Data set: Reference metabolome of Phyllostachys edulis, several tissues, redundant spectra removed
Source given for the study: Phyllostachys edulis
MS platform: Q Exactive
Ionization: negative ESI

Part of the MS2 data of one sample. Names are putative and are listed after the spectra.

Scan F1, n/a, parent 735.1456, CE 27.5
> 173.0457   8 <C7H9O5->
> 96.9602   100 <HO4S->
Scan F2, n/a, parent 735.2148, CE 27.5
> 735.2218   7 <C34H39O18- precursor>
> 561.1611   6 <C27H29O13->
> 387.1086   24 <C20H19O8->
> 367.1040   23 <C17H19O9->
> 193.0511   18 <C10H9O4->
> 191.0562   51 <C7H11O6->
> 173.0457   100 <C7H9O5->
> 134.0374   22 <C8H6O2-•>
> 93.0347   27 <C6H5O->
> 85.0296   8 <C4H5O2->
Scan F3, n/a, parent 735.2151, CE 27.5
> 561.1617   21 <C27H29O13->
> 367.1038   13 <C17H19O9->
> 205.0507   8 <C11H9O4->
> 193.0506   25 <C10H9O4->
> 190.0273   8
> 178.0272   11 <C9H6O4-•>
> 173.0456   100 <C7H9O5->
> 137.0246   8 <C7H5O3->
> 134.0375   13 <C8H6O2-•>
> 93.0347   35 <C6H5O->
Scan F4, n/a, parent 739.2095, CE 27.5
> 383.0617   5 <C16H15O11->
> 315.0723   16 <C13H15O9->
> 163.0403   5 <C9H7O3->
> 153.0195   100 <C7H5O4->
> 135.0089   10
> 109.0296   54 <C6H5O2->
> 71.0139   5 <C3H3O2->
> 65.0397   4 <C5H5->
Scan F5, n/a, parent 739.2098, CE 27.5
> 401.0722   8 <C16H17O12->
> 383.0622   40 <C16H15O11->
> 339.0721   52 <C15H15O9->
> 316.0758   7
> 315.0724   100 <C13H15O9->
> 177.0194   33 <C9H5O4->
> 153.0196   35 <C7H5O4->
> 152.0116   72 <C7H4O4-•>
> 109.0298   30 <C6H5O2->
> 108.0218   71 <C6H4O2-•>
Scan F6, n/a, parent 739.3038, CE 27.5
> 387.1662   100 <C18H27O9->
> 352.1332   10
> 351.1298   94 <C14H23O10->
> 249.0614   10 <C9H13O8->
> 163.1130   26 <C11H15O->
> 113.0246   17 <C5H5O3->
> 101.0609   74 <C5H9O2->
> 85.0296   17 <C4H5O2->
> 71.0138   17 <C3H3O2->
> 59.0139   39 <C2H3O2->
Scan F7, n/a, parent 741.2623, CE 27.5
> 418.1591   12
> 417.1557   100 <C22H25O8->
> 402.1321   7
> 387.1090   9 <C20H19O8->
> 181.0508   61 <C9H9O4->
> 166.0273   41 <C8H6O4-•>
> 151.0038   10
> 137.0246   7
Scan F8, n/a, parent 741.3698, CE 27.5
> 698.3843   26
> 697.3802   100 <C36H57O13->
> 493.3170   20 <C28H45O7->
> 447.3117   16 <C27H43O5->
> 165.0921   21 <C10H13O2->
> 149.0608   10 <C9H9O2->
> 136.0532   46 <C8H8O2-•>
> 96.9601   9
> 61.9884   9
> 59.0138   8 <C2H3O2->
Scan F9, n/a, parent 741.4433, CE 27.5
> 741.4433   100 <C39H65O13- precursor>
> 280.2360   7
> 279.2330   69 <C18H31O2->
> 225.1134   37 <C12H17O4->
> 207.1028   18 <C12H15O3->
> 199.1342   9 <C11H19O3->
> 181.1236   11 <C11H17O2->
> 163.1130   8 <C11H15O->
> 99.0089   12 <C4H3O3->
> 61.9883   16
Scan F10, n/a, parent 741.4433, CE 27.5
> 741.4437   100 <C39H65O13- precursor>
> 461.2021   9
> 279.2332   49 <C18H31O2->
> 243.1233   14 <C12H19O5->
> 225.1132   51 <C12H17O4->
> 207.1028   29 <C12H15O3->
> 199.1341   25 <C11H19O3->
> 181.1237   14 <C11H17O2->
> 99.0090   11 <C4H3O3->
> 71.0139   10 <C3H3O2->
Scan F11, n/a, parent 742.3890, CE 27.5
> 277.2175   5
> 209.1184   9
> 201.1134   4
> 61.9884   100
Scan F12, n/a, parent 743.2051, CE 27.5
> 743.2034   100 <C32H39O20- precursor>
> 725.1929   51 <C32H37O19->
> 341.0878   51 <C15H17O9->
> 209.0820   27 <C11H13O4->
> 197.0457   50 <C9H9O5->
> 182.0223   24 <C8H6O5-•>
> 153.0558   32 <C8H9O3->
> 137.0244   24 <C7H5O3->
> 111.0089   32 <C5H3O3->
> 87.0089   36 <C3H3O3->

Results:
F1 (735.1456): Ion C29H35O20S-; neutral C29H36O20S, RDBE 12; structure open.
F2 (735.2148): Composition C34H39O18-; not identified further.
F3 (735.2151): Composition C34H39O18-; not identified further.
F4 (739.2095): Ion C33H39O19-, likely [M-H]- of C33H40O19; structure open.
F5 (739.2098): Ion C33H39O19-, likely [M-H]- of C33H40O19; structure open.
F6 (739.3038): Composition C32H51O19-; not identified further.
F7 (741.2623): Formula C34H46O18, ion [M-H]-. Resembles Eleutheroside E (COc1cc(C2OCC3C(c4cc(OC)c(OC5OC(CO)C(O)C(O)C5O)c(OC)c4)OCC23)cc(OC)c1OC1OC(CO)C(O)C(O)C1O) but not peak for peak; possibly an isomer. (Lignans, neolignans and related compounds > Lignan glycosides)
F8 (741.3698): Ion C37H57O15-, likely [M-H]- of C37H58O15; structure open.
F9 (741.4433): Composition C39H65O13-; not identified further.
F10 (741.4433): Composition C39H65O13-; not identified further.
F11 (742.3890): Unassigned.
F12 (743.2051): Tentative composition C32H39O20-.
